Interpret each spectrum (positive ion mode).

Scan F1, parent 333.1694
ion at 189.054, 100 C11H9O3+; ion at 231.101, 25; ion at 131.048, 18 C9H7O+; ion at 190.058, 10; ion at 232.104, 3; ion at 159.043, 2; ion at 132.051, 2; ion at 161.059, 1
ID: C19H25O5+; most likely C19H24O5 as [M+H]+. No structure assigned. Likely class: Coumarins and derivatives. Confidence 1.00. RT 7.0 min.

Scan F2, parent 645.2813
ion at 645.281, 100 C39H42NaO7+ precursor; ion at 265.082, 33 C15H14NaO3+; ion at 334.118, 22 C21H18O4+•; ion at 335.124, 16 C19H20NaO4+; ion at 403.188, 13 C26H27O4+; ion at 266.086, 6; ion at 404.188, 3; ion at 319.089, 3; ion at 293.214, 2; ion at 336.128, 2; ion at 581.200, 2; ion at 313.144, 1; ion at 226.088, 1; ion at 81.070, 1 C6H9+; ion at 270.077, 1; ion at 267.063, 1; ion at 161.132, 1; ion at 642.334, 1; ion at 287.179, 1; ion at 563.216, 1; ion at 349.141, 1; ion at 237.148, 1; ion at 305.075, 1; ion at 265.042, 1; ion at 381.203, 1; ion at 334.038, 1; ion at 642.923, 1; ion at 229.049, 1; ion at 352.127, 1; ion at 283.095, 1; ion at 405.196, 1; ion at 336.088, 1; ion at 643.441, 1; ion at 200.111, 1; ion at 498.143, 1; ion at 271.078, 1
ID: C39H42NaO7+; most likely C39H42O7 as [M+Na]+. No structure assigned. Confidence 0.91. RT 10.9 min.

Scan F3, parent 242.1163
ion at 105.033, 100 C7H5O+; ion at 121.064, 82 C8H9O+; ion at 242.117, 81 C15H16NO2+ precursor; ion at 189.055, 19; ion at 131.048, 18 C9H7O+; ion at 106.036, 11; ion at 122.065, 8; ion at 93.069, 7 C7H9+; ion at 187.039, 6; ion at 213.052, 6; ion at 173.058, 4 C11H9O2+ (C4H7N lost); ion at 159.041, 4; ion at 201.053, 4; ion at 187.072, 3; ion at 225.091, 3; ion at 227.069, 3; ion at 175.037, 3; ion at 77.039, 3; ion at 213.076, 3; ion at 161.058, 3; ion at 197.055, 3; ion at 152.062, 3; ion at 103.057, 2; ion at 212.077, 2; ion at 220.057, 2; ion at 128.060, 2; ion at 183.078, 2; ion at 226.084, 2; ion at 211.077, 2; ion at 176.046, 2; ion at 214.053, 2; ion at 228.077, 2; ion at 224.104, 1; ion at 179.040, 1; ion at 190.055, 1; ion at 199.040, 1
ID: Ion formula C15H16NO2+; adduct and structure open. Confidence 1.00. RT 6.5 min.

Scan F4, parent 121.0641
ion at 121.064, 100 C8H9O+ precursor; ion at 93.069, 38 C7H9+ (CO lost); ion at 91.053, 9 C7H7+ (CH2O lost); ion at 103.055, 6; ion at 82.070, 3; ion at 105.071, 3; ion at 77.036, 3; ion at 119.082, 2; ion at 98.020, 2; ion at 106.076, 2; ion at 102.043, 2; ion at 103.004, 1
ID: Ion formula C8H9O+; adduct and structure open. Confidence 0.99. RT 8.5 min.

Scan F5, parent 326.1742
ion at 105.032, 100 C7H5O+; ion at 187.111, 40 C13H15O+; ion at 308.164, 35; ion at 205.122, 22 C13H17O2+; ion at 121.064, 19 C8H9O+; ion at 326.174, 11 C20H24NO3+ precursor; ion at 324.120, 8; ion at 106.036, 8; ion at 258.076, 7; ion at 309.168, 6; ion at 188.116, 6; ion at 239.070, 6; ion at 271.094, 5; ion at 297.113, 4; ion at 211.073, 4 C14H11O2+; ion at 270.075, 4; ion at 285.112, 4; ion at 77.038, 3; ion at 159.078, 3; ion at 145.064, 3; ion at 172.086, 3; ion at 133.064, 3; ion at 131.048, 2; ion at 243.050, 2; ion at 242.080, 2; ion at 122.067, 2; ion at 253.088, 2; ion at 85.064, 2; ion at 291.135, 2; ion at 158.071, 2; ion at 255.062, 2; ion at 148.076, 2; ion at 206.129, 2; ion at 95.049, 2; ion at 259.090, 2; ion at 105.068, 1
ID: Ion formula C20H24NO3+; adduct and structure open. Confidence 1.00. RT 5.3 min.

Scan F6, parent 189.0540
ion at 189.054, 100 C11H9O3+ precursor; ion at 131.048, 62 C9H7O+ (C2H2O2 lost); ion at 132.052, 11; ion at 159.045, 8; ion at 103.054, 6 C8H7+ (C3H2O3 lost); ion at 161.058, 3 C10H9O2+ (CO lost); ion at 162.060, 2; ion at 133.063, 1; ion at 93.033, 1; ion at 173.094, 1; ion at 105.045, 1; ion at 93.061, 1; ion at 166.078, 1; ion at 117.071, 1; ion at 117.054, 1; ion at 105.067, 1; ion at 146.035, 1; ion at 185.049, 1; ion at 145.061, 1; ion at 130.983, 1; ion at 133.103, 1; ion at 86.016, 1; ion at 116.062, 1
ID: Ion formula C11H9O3+; adduct and structure open. May be an in-source fragment. Confidence 0.96. RT 7.0 min.

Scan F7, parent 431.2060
ion at 255.064, 100 C15H11O4+; ion at 311.128, 44; ion at 413.194, 43 C24H29O6+ (H2O lost); ion at 312.130, 12; ion at 431.208, 12 C24H31O7+ precursor; ion at 227.070, 12 C14H11O3+; ion at 256.068, 11; ion at 414.201, 6; ion at 270.147, 4; ion at 202.083, 3; ion at 326.211, 3; ion at 327.211, 3; ion at 273.072, 3; ion at 199.071, 2; ion at 228.072, 2; ion at 271.152, 2; ion at 171.079, 2; ion at 213.053, 2; ion at 227.032, 2; ion at 215.039, 2; ion at 240.131, 2; ion at 242.114, 2; ion at 143.080, 2; ion at 115.053, 2; ion at 329.135, 2; ion at 414.157, 2; ion at 186.090, 2; ion at 185.130, 2; ion at 271.090, 2; ion at 257.070, 2; ion at 153.062, 1; ion at 229.086, 1; ion at 231.066, 1; ion at 256.161, 1; ion at 199.036, 1; ion at 311.083, 1
ID: C24H31O7+; most likely C24H30O7 as [M+H]+. No structure assigned. Confidence 0.93. RT 8.6 min.

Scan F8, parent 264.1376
ion at 131.048, 100 C9H7O+; ion at 264.138, 30 C18H18NO+ precursor; ion at 134.096, 17 C9H12N+; ion at 103.053, 9 C8H7+; ion at 132.052, 7; ion at 91.053, 2; ion at 135.098, 1; ion at 104.056, 1
ID: Ion formula C18H18NO+; adduct and structure open. Confidence 0.97. RT 6.2 min.

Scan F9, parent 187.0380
ion at 187.039, 100 C11H7O3+ precursor; ion at 131.048, 38 C9H7O+ (C2O2 lost); ion at 159.043, 11 C10H7O2+ (CO lost); ion at 115.054, 4 C9H7+ (C2O3 lost); ion at 132.052, 3; ion at 171.042, 2; ion at 160.047, 2; ion at 143.049, 2 C10H7O+ (CO2 lost); ion at 103.053, 2; ion at 133.063, 1; ion at 185.058, 1; ion at 144.054, 1; ion at 128.059, 1; ion at 131.085, 1; ion at 168.048, 1; ion at 158.071, 1; ion at 157.064, 1; ion at 169.061, 1
ID: Ion formula C11H7O3+; adduct and structure open. Likely class: Coumarins and derivatives. Confidence 0.99. RT 5.4 min.

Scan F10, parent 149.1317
ion at 149.132, 100 C11H17+ precursor; ion at 93.069, 21 C7H9+ (C4H8 lost); ion at 107.085, 20 C8H11+ (C3H6 lost); ion at 121.100, 13 C9H13+ (C2H4 lost); ion at 81.068, 5; ion at 79.054, 2 C6H7+ (C5H10 lost); ion at 108.092, 2; ion at 105.070, 2 C8H9+ (C3H8 lost); ion at 91.053, 2 C7H7+ (C4H10 lost); ion at 95.084, 2; ion at 121.063, 1; ion at 120.091, 1; ion at 82.072, 1; ion at 94.073, 1; ion at 119.060, 1; ion at 106.079, 1; ion at 135.081, 1; ion at 119.083, 1; ion at 134.114, 1
ID: Ion formula C11H17+; adduct and structure open. Confidence 1.00. RT 6.9 min.

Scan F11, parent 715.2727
ion at 369.131, 100 C21H21O6+; ion at 370.134, 23; ion at 267.062, 10; ion at 203.070, 4; ion at 371.137, 3; ion at 285.073, 3; ion at 259.096, 2; ion at 245.080, 1; ion at 377.136, 1; ion at 268.066, 1
ID: Ion formula C38H44NaO12+; adduct and structure open. Confidence 1.00. RT 5.8 min.

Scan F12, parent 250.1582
ion at 250.159, 100 C18H20N+ precursor; ion at 234.127, 67 C17H16N+ (CH4 lost); ion at 235.134, 45 C17H17N+•; ion at 220.111, 40 C16H14N+ (C2H6 lost); ion at 181.088, 16 C13H11N+•; ion at 180.080, 10 C13H10N+ (C5H10 lost); ion at 194.096, 10 C14H12N+ (C4H8 lost); ion at 221.114, 8; ion at 196.109, 8; ion at 219.103, 7; ion at 205.087, 7; ion at 206.096, 6 C15H12N+ (C3H8 lost); ion at 236.139, 5; ion at 218.095, 4; ion at 182.090, 4; ion at 183.101, 4; ion at 222.123, 4; ion at 168.081, 3; ion at 178.073, 3; ion at 248.138, 3; ion at 193.088, 3; ion at 208.107, 3; ion at 195.097, 3; ion at 233.115, 3; ion at 179.082, 2; ion at 154.070, 2; ion at 209.116, 2; ion at 143.072, 2; ion at 167.072, 2; ion at 170.098, 2; ion at 212.074, 2; ion at 202.080, 1; ion at 204.083, 1; ion at 169.098, 1; ion at 176.062, 1; ion at 155.083, 1
ID: C18H20N+; most likely C18H19N as [M+H]+. No structure assigned. Confidence 0.80. RT 9.3 min.

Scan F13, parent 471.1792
ion at 471.180, 100 C29H27O6+ precursor; ion at 189.054, 82 C11H9O3+; ion at 175.038, 29 C10H7O3+; ion at 349.069, 26 C20H13O6+; ion at 203.069, 15 C12H11O3+; ion at 131.048, 14 C9H7O+; ion at 269.117, 13; ion at 255.101, 12 C16H15O3+; ion at 229.086, 11; ion at 243.101, 11 C15H15O3+; ion at 283.131, 9 C18H19O3+; ion at 190.056, 9; ion at 215.070, 7 C13H11O3+; ion at 297.148, 7 C19H21O3+; ion at 213.058, 6; ion at 159.041, 6; ion at 309.151, 5; ion at 350.072, 5; ion at 375.082, 5; ion at 187.037, 4 C11H7O3+; ion at 199.038, 4 C12H7O3+; ion at 363.088, 4; ion at 334.044, 3; ion at 147.043, 3; ion at 381.273, 3; ion at 204.075, 3; ion at 201.054, 2; ion at 256.106, 2; ion at 241.084, 2; ion at 425.342, 2; ion at 267.101, 2; ion at 270.116, 2; ion at 173.133, 2; ion at 376.090, 2; ion at 227.068, 2; ion at 363.260, 2
ID: C29H27O6+; most likely C29H26O6 as [M+H]+. No structure assigned. Likely class: Coumarins and derivatives. Confidence 0.92. RT 7.7 min.

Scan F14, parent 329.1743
ion at 217.049, 100 C12H9O4+; ion at 273.111, 92 C16H17O4+ (C4H8 lost); ion at 329.174, 83 C20H25O4+ precursor; ion at 327.159, 68; ion at 189.055, 35; ion at 187.038, 28 C11H7O3+; ion at 271.095, 18 C16H15O4+ (C4H10 lost); ion at 285.113, 14; ion at 239.069, 13; ion at 159.042, 12 C10H7O2+; ion at 297.112, 11; ion at 161.058, 11 C10H9O2+; ion at 274.115, 11; ion at 218.052, 11; ion at 241.051, 10; ion at 255.065, 9; ion at 327.248, 7; ion at 229.085, 6 C14H13O3+; ion at 259.095, 6 C15H15O4+ (C5H10 lost); ion at 213.054, 5 C13H9O3+; ion at 211.074, 5 C14H11O2+; ion at 243.101, 4 C15H15O3+ (C5H10O lost); ion at 272.102, 4; ion at 190.055, 4; ion at 133.065, 4; ion at 245.082, 4; ion at 240.076, 4; ion at 227.070, 4; ion at 298.112, 3; ion at 231.066, 3; ion at 256.067, 3; ion at 155.083, 3; ion at 253.089, 3; ion at 183.080, 3; ion at 203.073, 3; ion at 185.059, 3
ID: C20H25O4+; most likely C20H24O4 as [M+H]+. No structure assigned. Confidence 0.98. RT 7.5 min.

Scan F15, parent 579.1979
ion at 579.198, 100 C33H32NaO8+ precursor; ion at 335.126, 65 C21H19O4+; ion at 349.140, 22; ion at 336.128, 14; ion at 229.085, 11 C14H13O3+; ion at 267.063, 11 C16H11O4+; ion at 334.117, 10 C19H19NaO4+•; ion at 268.068, 10; ion at 251.067, 9 C14H12NaO3+; ion at 510.129, 8; ion at 353.135, 7 C19H22NaO5+; ion at 350.146, 5; ion at 495.105, 5; ion at 511.131, 4; ion at 269.076, 4 C14H14NaO4+; ion at 259.096, 4 C15H15O4+; ion at 319.094, 4 C20H15O4+; ion at 271.096, 3; ion at 230.089, 3; ion at 285.070, 2; ion at 291.064, 2; ion at 239.069, 2; ion at 337.140, 2; ion at 297.110, 2; ion at 314.147, 2; ion at 354.138, 2; ion at 286.076, 2; ion at 327.158, 2; ion at 294.107, 2; ion at 279.061, 2; ion at 245.079, 1; ion at 213.053, 1; ion at 324.114, 1; ion at 189.054, 1; ion at 173.094, 1; ion at 215.070, 1
ID: C33H32NaO8+; most likely C33H32O8 as [M+Na]+. No structure assigned. Confidence 0.95. RT 8.0 min.
Possible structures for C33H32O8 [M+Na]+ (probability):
C=CC(C)(C)c1c2c(c(OC3c4c(ccc5ccc(=O)oc45)OC(C)(C)C3O)c3ccc(=O)oc13)C=CC(C)(C)O2 (0.09)
C=CC(C)(C)c1c2c(cc3ccc(=O)oc13)C(OC1c3c(ccc4ccc(=O)oc34)OC(C)(C)C1O)=CC(C)(C)O2 (0.03)
other (0.88)

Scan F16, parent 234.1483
ion at 175.111, 100 C12H15O+ (C2H5NO lost); ion at 234.146, 32 C14H20NO2+ precursor; ion at 178.090, 30; ion at 176.082, 14 C11H12O2+•; ion at 119.049, 13 C8H7O+; ion at 133.061, 13; ion at 116.048, 11 C8H6N+; ion at 142.077, 10; ion at 91.053, 8 C7H7+; ion at 136.075, 7 C8H10NO+ (C6H10O lost); ion at 176.117, 7; ion at 105.069, 7 C8H9+; ion at 203.144, 7; ion at 167.021, 7; ion at 123.069, 6; ion at 146.057, 6; ion at 164.975, 6; ion at 203.064, 6; ion at 166.085, 6 C9H12NO2+ (C5H8 lost); ion at 161.091, 5; ion at 135.069, 5; ion at 176.986, 5; ion at 197.045, 5; ion at 107.050, 5; ion at 115.053, 5 C9H7+; ion at 139.005, 5; ion at 152.029, 5; ion at 103.074, 5 C5H11O2+; ion at 108.057, 5; ion at 137.061, 5; ion at 152.060, 5; ion at 179.097, 5; ion at 180.044, 5; ion at 192.094, 5; ion at 217.156, 4; ion at 229.089, 4
ID: Ion formula C14H20NO2+; adduct and structure open. Confidence 0.99. RT 8.3 min.

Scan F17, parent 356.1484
ion at 134.059, 100 C8H8NO+; ion at 218.118, 29; ion at 152.070, 18 C8H10NO2+; ion at 354.133, 16; ion at 356.150, 14 C20H22NO5+ precursor; ion at 257.080, 14 C15H13O4+ (C5H9NO lost); ion at 161.096, 10 C11H13O+; ion at 205.087, 10; ion at 229.085, 7 C14H13O3+; ion at 135.060, 7; ion at 219.120, 6; ion at 119.049, 6 C8H7O+; ion at 116.048, 5; ion at 275.091, 5; ion at 187.074, 5 C12H11O2+; ion at 205.048, 4 C11H9O4+; ion at 284.052, 4; ion at 256.134, 4; ion at 146.072, 4; ion at 174.126, 4; ion at 91.054, 3; ion at 324.088, 3; ion at 128.062, 3; ion at 242.053, 3; ion at 121.027, 3; ion at 339.111, 3; ion at 133.100, 2; ion at 153.074, 2; ion at 133.062, 2; ion at 169.064, 2; ion at 179.034, 2; ion at 198.066, 2; ion at 143.084, 2; ion at 189.052, 2; ion at 309.062, 2; ion at 161.133, 2
ID: C20H22NO5+; most likely C20H21NO5 as [M+H]+. No structure assigned. Confidence 0.91. RT 7.0 min.

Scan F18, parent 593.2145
ion at 335.126, 100 C21H19O4+; ion at 281.079, 78 C17H13O4+; ion at 336.130, 21; ion at 353.136, 18 C21H21O5+; ion at 299.088, 13 C15H16NaO5+; ion at 282.082, 13; ion at 244.097, 7; ion at 354.140, 5; ion at 337.132, 4; ion at 365.137, 4; ion at 143.011, 3; ion at 257.080, 3; ion at 300.094, 2; ion at 351.121, 2; ion at 308.091, 2; ion at 323.113, 2; ion at 314.148, 2; ion at 322.108, 2; ion at 376.153, 2; ion at 591.243, 2; ion at 363.194, 2; ion at 313.146, 2; ion at 324.119, 2; ion at 259.097, 2; ion at 591.378, 2; ion at 591.290, 1; ion at 265.070, 1; ion at 367.119, 1; ion at 189.052, 1; ion at 339.212, 1; ion at 443.151, 1; ion at 590.209, 1; ion at 258.082, 1
ID: C34H34NaO8+; most likely C34H34O8 as [M+Na]+. No structure assigned. Confidence 0.93. RT 7.0 min.

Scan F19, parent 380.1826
ion at 380.183, 100 C21H27NNaO4+ precursor; ion at 256.133, 55 C16H18NO2+; ion at 226.085, 16 C14H12NO2+; ion at 224.105, 11 C15H14NO+; ion at 257.135, 10; ion at 313.145, 6; ion at 278.115, 5 C16H17NNaO2+; ion at 241.110, 4; ion at 227.086, 3; ion at 202.086, 3 C12H12NO2+; ion at 225.111, 3; ion at 209.082, 3; ion at 245.080, 2 C14H13O4+; ion at 176.068, 2; ion at 172.076, 2; ion at 332.139, 2; ion at 378.209, 2; ion at 196.106, 1; ion at 330.134, 1; ion at 337.126, 1; ion at 301.112, 1; ion at 378.147, 1; ion at 259.092, 1; ion at 240.102, 1; ion at 211.097, 1; ion at 194.096, 1; ion at 246.087, 1; ion at 217.090, 1; ion at 256.083, 1; ion at 371.099, 1; ion at 197.115, 1; ion at 229.090, 1; ion at 222.092, 1; ion at 257.082, 1; ion at 238.115, 1; ion at 258.136, 1
ID: C21H27NNaO4+; most likely C21H27NO4 as [M+Na]+. No structure assigned. Confidence 0.93. RT 7.4 min.

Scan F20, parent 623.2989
ion at 245.080, 100 C14H13O4+; ion at 313.142, 73 C19H21O4+; ion at 381.207, 67; ion at 555.236, 51 C34H35O7+ (C5H8 lost); ion at 623.303, 43 C39H43O7+ precursor; ion at 257.079, 43 C15H13O4+; ion at 556.241, 23; ion at 382.207, 20; ion at 325.143, 17 C20H21O4+; ion at 246.082, 15; ion at 431.113, 15; ion at 243.099, 13; ion at 314.146, 13; ion at 499.172, 12 C30H27O7+; ion at 271.098, 12; ion at 253.084, 12 C16H13O3+; ion at 258.085, 11; ion at 203.032, 9 C11H7O4+; ion at 339.159, 8; ion at 254.090, 8; ion at 229.049, 8 C13H9O4+; ion at 189.052, 8; ion at 567.239, 7; ion at 203.068, 6 C12H11O3+; ion at 297.110, 6 C18H17O4+; ion at 215.067, 6; ion at 283.094, 6; ion at 229.083, 6; ion at 326.149, 6; ion at 215.033, 6 C12H7O4+; ion at 259.095, 6 C15H15O4+; ion at 227.071, 5; ion at 432.115, 5; ion at 191.034, 5; ion at 241.048, 4; ion at 268.167, 4
ID: C39H43O7+; most likely C39H42O7 as [M+H]+. No structure assigned. Confidence 0.93. RT 10.8 min.

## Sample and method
Species: Citrus sinensis
Mass spectrometer: maXis 4G
Preparation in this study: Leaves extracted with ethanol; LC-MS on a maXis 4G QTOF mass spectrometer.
Material: leaf
Method: maXis 4G LC-MS
Extract: ethanol
Title: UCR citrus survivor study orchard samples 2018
